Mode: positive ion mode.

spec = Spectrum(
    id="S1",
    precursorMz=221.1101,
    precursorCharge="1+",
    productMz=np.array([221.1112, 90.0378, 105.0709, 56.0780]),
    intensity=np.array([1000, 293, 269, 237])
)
Best structure, with high confidence: Xylazine, Cc1cccc(C)c1NC1=NCCCS1 (C12H16N2S, [M+H]+). Likely class: Benzene and substituted derivatives. Confidence 0.94. It comes off at 14 s. Collision energy 53.
Possible structures for C12H16N2S [M+H]+ (probability): 0.94 Xylazine, Cc1cccc(C)c1NC1=NCCCS1; 0.06 something else

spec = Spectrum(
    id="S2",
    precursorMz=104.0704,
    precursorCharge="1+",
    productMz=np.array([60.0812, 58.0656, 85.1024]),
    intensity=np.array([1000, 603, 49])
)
Ion C4H10NO2+, likely [M+H]+ of C4H9NO2; structure open. Confidence 0.91. It comes off at 14 s. Collision energy 53.
Possible structures for C4H9NO2 [M+H]+ (probability): 0.26 N-Ethylglycine, CCNCC(=O)O; 0.08 Dimethylglycine, CN(C)CC(=O)O; 0.04 Methyl L-alaninate, COC(=O)C(C)N; 0.62 something else

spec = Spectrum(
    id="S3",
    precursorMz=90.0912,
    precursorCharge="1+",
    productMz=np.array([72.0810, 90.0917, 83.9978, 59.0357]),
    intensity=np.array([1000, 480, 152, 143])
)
Ion C4H12NO+, likely [M+H]+ of C4H11NO; structure open. Confidence 0.90. It comes off at 15 s. Collision energy 53.
Possible structures for C4H11NO [M+H]+ (probability): 0.41 Dimethylethanolamine, CN(C)CCO; 0.14 2-(ethylamino)ethanol, CCNCCO; 0.06 1-hydroxypropan-2-yl(methanidyl)azanium, [CH2-][NH2+]C(C)CO; 0.39 something else

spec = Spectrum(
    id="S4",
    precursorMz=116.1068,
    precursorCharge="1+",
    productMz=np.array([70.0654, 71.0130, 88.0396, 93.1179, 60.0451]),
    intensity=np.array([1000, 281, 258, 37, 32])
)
Ion formula C6H14NO+; adduct and structure open. Confidence 1.00. It comes off at 21 s. Collision energy 53.

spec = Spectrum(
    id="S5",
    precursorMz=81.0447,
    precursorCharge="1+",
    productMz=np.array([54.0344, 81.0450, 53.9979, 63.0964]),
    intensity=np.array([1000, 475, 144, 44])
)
Ion C4H5N2+, likely [M+H]+ of C4H4N2; structure open. Confidence 0.93. It comes off at 25 s. Collision energy 53.
Possible structures for C4H4N2 [M+H]+ (probability): 0.37 Pyrimidine, c1cncnc1; 0.25 Pyrazine, c1cnccn1; 0.08 Pyridazine, c1ccnnc1; 0.30 something else

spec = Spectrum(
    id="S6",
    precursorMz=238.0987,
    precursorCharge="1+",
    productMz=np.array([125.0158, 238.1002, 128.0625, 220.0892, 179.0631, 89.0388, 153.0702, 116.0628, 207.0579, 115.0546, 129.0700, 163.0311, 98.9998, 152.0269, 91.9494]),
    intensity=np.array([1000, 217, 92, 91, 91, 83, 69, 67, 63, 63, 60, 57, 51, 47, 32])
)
Formula C13H16ClNO, ion [M+H]+. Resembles Ketamine (CNC1(c2ccccc2Cl)CCCCC1=O) but not peak for peak; possibly an isomer. (Benzenoids / Benzene and substituted derivatives). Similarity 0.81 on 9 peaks. It comes off at 25 s. Collision energy 53.

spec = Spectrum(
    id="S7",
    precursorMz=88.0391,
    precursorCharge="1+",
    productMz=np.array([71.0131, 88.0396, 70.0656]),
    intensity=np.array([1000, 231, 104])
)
Ion formula C3H6NO2+; adduct and structure open. Confidence 1.00. It comes off at 28 s. Collision energy 53.

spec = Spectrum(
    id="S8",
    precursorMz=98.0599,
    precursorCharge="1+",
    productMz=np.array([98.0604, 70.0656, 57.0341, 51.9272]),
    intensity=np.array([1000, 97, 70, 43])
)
Ion formula C5H8NO+; adduct and structure open. Confidence 0.97. It comes off at 29 s. Collision energy 53.

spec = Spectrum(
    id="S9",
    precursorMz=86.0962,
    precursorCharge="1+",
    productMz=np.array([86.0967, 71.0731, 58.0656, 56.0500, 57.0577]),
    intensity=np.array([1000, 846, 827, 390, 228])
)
Ion formula C5H12N+; adduct and structure open. Likely class: Organonitrogen compounds. Confidence 1.00. It comes off at 35 s. Collision energy 53.

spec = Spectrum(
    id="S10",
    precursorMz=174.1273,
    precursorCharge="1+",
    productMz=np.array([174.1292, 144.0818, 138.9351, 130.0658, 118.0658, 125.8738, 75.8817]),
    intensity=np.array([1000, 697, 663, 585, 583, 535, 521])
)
Ion C12H16N+, likely [M+H]+ of C12H15N; structure open. Confidence 0.95. It comes off at 40 s. Collision energy 53.
Possible structures for C12H15N [M+H]+ (probability): 0.47 2,2,4-Trimethyl-1,2-dihydroquinoline, CC1=CC(C)(C)Nc2ccccc21; 0.10 3-ethyl-2,3-dihydro-1H-1-benzazepine, CCC1C=Cc2ccccc2NC1; 0.05 1-methyl-2-propylindolizine, CCCc1cn2ccccc2c1C; 0.38 something else

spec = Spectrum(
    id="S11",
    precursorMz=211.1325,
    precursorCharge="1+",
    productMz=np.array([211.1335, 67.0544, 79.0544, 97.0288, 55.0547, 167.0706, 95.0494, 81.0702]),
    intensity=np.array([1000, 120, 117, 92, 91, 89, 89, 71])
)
Ion C12H19O3+, likely [M+H]+ of C12H18O3; structure open. Likely class: Pyrans. Confidence 0.98. It comes off at 43 s. Collision energy 53.
Possible structures for C12H18O3 [M+H]+ (probability): 0.07 3-ethyl-4-hydroxy-6-(3-methylbutyl)pyran-2-one, CCc1c(O)cc(CCC(C)C)oc1=O; 0.06 4-hydroxy-3-(2-methylpropyl)-6-propan-2-ylpyran-2-one, CC(C)Cc1c(O)cc(C(C)C)oc1=O; 0.04 CCCc1c(O)cc(C(C)CC)oc1=O (in silico); 0.83 something else

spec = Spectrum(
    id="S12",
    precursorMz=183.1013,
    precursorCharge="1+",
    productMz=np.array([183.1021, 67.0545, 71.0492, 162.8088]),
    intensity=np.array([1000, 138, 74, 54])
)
Ion formula C10H15O3+; adduct and structure open. Confidence 0.99. It comes off at 43 s. Collision energy 53.

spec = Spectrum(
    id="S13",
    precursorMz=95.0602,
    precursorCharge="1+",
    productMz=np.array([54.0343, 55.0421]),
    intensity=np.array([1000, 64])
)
Ion formula C5H7N2+; adduct and structure open. Confidence 0.97. It comes off at 46 s. Collision energy 53.

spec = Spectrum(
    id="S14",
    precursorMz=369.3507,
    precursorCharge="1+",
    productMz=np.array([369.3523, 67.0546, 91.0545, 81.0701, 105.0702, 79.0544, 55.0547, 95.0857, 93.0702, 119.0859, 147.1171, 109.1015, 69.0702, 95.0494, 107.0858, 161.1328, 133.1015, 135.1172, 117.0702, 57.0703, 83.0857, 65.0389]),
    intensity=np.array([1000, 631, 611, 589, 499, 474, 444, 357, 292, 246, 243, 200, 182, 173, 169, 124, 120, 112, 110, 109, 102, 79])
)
Ion formula C27H45+; adduct and structure open. Likely class: Steroids and steroid derivatives. Confidence 0.99. It comes off at 53 s. Collision energy 53.

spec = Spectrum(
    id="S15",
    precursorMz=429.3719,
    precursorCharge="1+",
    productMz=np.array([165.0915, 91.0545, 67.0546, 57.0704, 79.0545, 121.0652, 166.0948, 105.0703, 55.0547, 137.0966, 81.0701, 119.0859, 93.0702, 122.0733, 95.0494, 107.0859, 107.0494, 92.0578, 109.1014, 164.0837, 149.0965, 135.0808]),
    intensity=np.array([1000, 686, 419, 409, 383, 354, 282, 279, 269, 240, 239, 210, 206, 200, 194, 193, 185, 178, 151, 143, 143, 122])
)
Ion formula C29H49O2+; adduct and structure open. Confidence 0.97. It comes off at 53 s. Collision energy 53.

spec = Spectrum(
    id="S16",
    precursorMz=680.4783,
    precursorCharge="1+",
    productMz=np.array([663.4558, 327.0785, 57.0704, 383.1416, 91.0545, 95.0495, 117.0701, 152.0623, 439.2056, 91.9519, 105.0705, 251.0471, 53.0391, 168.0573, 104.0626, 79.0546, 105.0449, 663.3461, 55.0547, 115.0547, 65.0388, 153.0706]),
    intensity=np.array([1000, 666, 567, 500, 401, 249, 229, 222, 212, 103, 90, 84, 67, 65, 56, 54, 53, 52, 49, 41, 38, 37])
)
Ion formula C42H67NO4P+; adduct and structure open. Likely class: Organic phosphoric acids and derivatives. Confidence 0.92. It comes off at 53 s. Collision energy 53.

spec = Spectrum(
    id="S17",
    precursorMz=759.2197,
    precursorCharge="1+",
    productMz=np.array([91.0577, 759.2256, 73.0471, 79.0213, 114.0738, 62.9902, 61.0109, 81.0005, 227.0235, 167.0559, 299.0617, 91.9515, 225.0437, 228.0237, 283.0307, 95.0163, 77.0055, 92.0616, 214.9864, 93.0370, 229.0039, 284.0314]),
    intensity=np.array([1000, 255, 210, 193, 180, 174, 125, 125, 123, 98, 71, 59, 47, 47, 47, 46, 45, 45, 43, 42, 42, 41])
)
No annotation. It comes off at 54 s. Collision energy 53.

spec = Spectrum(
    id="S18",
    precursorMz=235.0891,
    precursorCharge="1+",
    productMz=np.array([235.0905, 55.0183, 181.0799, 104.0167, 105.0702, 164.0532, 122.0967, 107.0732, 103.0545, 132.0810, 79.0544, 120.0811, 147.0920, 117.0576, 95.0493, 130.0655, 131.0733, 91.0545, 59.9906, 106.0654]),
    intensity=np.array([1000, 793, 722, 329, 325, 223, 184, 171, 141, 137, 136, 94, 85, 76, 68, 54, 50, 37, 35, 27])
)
Ion C12H15N2OS+, likely [M+H]+ of C12H14N2OS; structure open. Likely class: Benzene and substituted derivatives. Confidence 0.94. It comes off at 56 s. Collision energy 53.
Possible structures for C12H14N2OS [M+H]+ (probability): 0.49 2-(2,6-dimethylphenyl)imino-1,3-thiazinan-4-one, Cc1cccc(C)c1N=C1NC(=O)CCS1; 0.13 2-(2,4-dimethylphenyl)imino-1,3-thiazinan-4-one, Cc1ccc(N=C2NC(=O)CCS2)c(C)c1; 0.38 something else

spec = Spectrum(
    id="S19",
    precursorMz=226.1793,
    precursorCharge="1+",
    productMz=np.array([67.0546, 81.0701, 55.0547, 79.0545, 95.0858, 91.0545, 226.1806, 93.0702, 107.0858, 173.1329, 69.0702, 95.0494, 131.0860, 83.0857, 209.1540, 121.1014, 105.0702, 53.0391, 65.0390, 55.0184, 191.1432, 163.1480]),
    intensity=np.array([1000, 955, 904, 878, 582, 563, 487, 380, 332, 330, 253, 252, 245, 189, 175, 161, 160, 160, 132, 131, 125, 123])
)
Ion formula C13H24NO2+; adduct and structure open. Confidence 1.00. It comes off at 57 s. Collision energy 53.

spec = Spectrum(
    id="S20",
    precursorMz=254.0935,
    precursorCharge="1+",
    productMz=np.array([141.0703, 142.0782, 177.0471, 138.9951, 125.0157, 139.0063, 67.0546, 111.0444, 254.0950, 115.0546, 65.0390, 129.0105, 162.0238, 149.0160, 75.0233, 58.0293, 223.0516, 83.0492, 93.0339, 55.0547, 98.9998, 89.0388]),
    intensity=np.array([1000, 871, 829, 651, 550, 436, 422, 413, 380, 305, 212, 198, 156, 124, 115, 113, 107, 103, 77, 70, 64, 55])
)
Ion C13H17ClNO2+, likely [M+H]+ of C13H16ClNO2; structure open. Confidence 0.74. It comes off at 60 s. Collision energy 53.
Possible structures for C13H16ClNO2 [M+H]+ (probability): 0.35 Cyclohexanone, 2-(2-chlorophenyl)-6-hydroxy-2-(methylamino), CNC1(c2ccccc2Cl)CCCC(O)C1=O; 0.12 CNC1(c2ccccc2Cl)CCC(O)CC1=O; 0.53 something else

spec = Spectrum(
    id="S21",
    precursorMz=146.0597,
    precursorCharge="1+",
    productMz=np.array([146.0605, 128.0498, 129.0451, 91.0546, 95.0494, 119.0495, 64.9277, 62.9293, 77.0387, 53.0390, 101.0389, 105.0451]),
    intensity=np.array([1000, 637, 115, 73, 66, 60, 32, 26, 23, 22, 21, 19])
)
Ion formula C9H8NO+; adduct and structure open. Likely class: Isoquinolines and derivatives. May be an in-source fragment. Confidence 1.00. It comes off at 63 s. Collision energy 53.

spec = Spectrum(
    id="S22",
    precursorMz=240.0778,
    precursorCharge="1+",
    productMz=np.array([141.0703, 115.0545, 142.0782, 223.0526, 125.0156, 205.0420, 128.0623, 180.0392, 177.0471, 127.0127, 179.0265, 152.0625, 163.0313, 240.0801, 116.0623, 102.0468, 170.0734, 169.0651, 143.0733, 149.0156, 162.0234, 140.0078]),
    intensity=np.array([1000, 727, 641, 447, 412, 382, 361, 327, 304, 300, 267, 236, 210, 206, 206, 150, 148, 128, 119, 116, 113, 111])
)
Ion formula C12H15ClNO2+; adduct and structure open. Likely class: Benzene and substituted derivatives. Confidence 0.99. It comes off at 63 s. Collision energy 53.

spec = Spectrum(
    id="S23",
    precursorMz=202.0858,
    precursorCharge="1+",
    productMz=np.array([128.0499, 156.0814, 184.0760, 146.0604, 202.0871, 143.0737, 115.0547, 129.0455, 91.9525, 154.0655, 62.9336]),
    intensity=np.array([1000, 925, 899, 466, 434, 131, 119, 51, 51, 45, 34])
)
Formula only (level 4): C12H11NO2, [M+H]+. It comes off at 67 s. Collision energy 53.

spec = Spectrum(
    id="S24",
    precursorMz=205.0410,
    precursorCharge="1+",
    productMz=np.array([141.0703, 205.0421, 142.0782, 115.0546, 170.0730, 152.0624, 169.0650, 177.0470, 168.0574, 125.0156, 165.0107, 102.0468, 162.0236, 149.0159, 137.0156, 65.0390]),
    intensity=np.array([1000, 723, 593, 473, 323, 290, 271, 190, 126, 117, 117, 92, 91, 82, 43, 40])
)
Ion formula C12H10ClO+; adduct and structure open. May be an in-source fragment. Confidence 0.99. It comes off at 67 s. Collision energy 53.

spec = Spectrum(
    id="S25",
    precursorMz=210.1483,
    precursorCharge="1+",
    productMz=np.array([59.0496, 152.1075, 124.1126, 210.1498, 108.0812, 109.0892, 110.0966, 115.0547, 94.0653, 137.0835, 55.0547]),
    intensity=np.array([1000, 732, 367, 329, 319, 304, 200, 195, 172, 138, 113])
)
Ion formula C12H20NO2+; adduct and structure open. Confidence 0.99. It comes off at 67 s. Collision energy 53.

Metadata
Organism: Rattus norvegicus
Acquired on: Thermo Q Exactive Orbitrap
Study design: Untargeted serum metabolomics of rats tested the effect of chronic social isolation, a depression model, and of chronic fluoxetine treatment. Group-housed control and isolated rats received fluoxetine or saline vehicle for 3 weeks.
Treatment: vehicle (saline)
Material: serum
Time: 3 weeks treatment
Health: chronic social isolation (depression model)
Sample metadata: group: Chronic social isolation
Project: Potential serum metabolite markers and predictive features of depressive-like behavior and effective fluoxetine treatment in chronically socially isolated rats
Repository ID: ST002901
